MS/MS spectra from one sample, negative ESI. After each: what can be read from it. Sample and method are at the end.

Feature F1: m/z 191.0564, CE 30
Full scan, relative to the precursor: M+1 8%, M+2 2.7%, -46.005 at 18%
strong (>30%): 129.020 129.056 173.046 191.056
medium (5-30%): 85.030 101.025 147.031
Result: Composition C7H11O6-; not identified further. Elutes at 0.0 min.
Peak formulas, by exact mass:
- 191.056 = C7H11O6- precursor
- 173.046 = C7H9O5- (loss of H2O)
- 147.031 = C5H7O5- (loss of C2H4O)
- 129.056 = C6H9O3- (loss of CH2O3)
- 129.020 = C5H5O4- (loss of C2H6O2)
- 101.025 = C4H5O3- (loss of C3H6O3)
- 85.030 = C4H5O2-

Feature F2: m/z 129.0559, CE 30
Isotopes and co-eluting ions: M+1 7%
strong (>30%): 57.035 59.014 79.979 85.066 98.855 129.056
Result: Composition C6H9O3-; not identified further. Elutes at 0.0 min.
Peak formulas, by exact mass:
- 129.056 = C6H9O3- precursor
- 85.066 = C5H9O- (loss of CO2)
- 59.014 = C2H3O2- (loss of C4H6O)
- 57.035 = C3H5O- (loss of C3H4O2)

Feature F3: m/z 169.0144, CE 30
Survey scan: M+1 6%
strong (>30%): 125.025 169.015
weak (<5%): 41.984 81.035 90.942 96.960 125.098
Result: Ion C7H5O5-, likely [M-H]- of C7H6O5; structure open. Elutes at 0.0 min.
Peak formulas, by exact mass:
- 169.015 = C7H5O5- precursor
- 125.025 = C6H5O3- (loss of CO2)
Candidates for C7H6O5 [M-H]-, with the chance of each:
- Gallic acid, O=C(O)c1cc(O)c(O)c(O)c1: 0.08
- Phloroglucinol carboxylic acid, O=C(O)c1c(O)cc(O)cc1O: 0.08
- 4-methyl-2,6-dioxo-3H-pyran-5-carboxylic acid, CC1=C(C(=O)O)C(=O)OC(=O)C1: 0.04
- something else: 0.80

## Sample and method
Sample origin: Chryseobacterium timonianum
Mass spectrometer: Thermo Orbitrap Exploris 120
Treatment: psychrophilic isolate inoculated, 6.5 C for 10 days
Strain: isolate G5
Group: psychrophile
Method: negative ion mode
Material: sterilized milk culture
This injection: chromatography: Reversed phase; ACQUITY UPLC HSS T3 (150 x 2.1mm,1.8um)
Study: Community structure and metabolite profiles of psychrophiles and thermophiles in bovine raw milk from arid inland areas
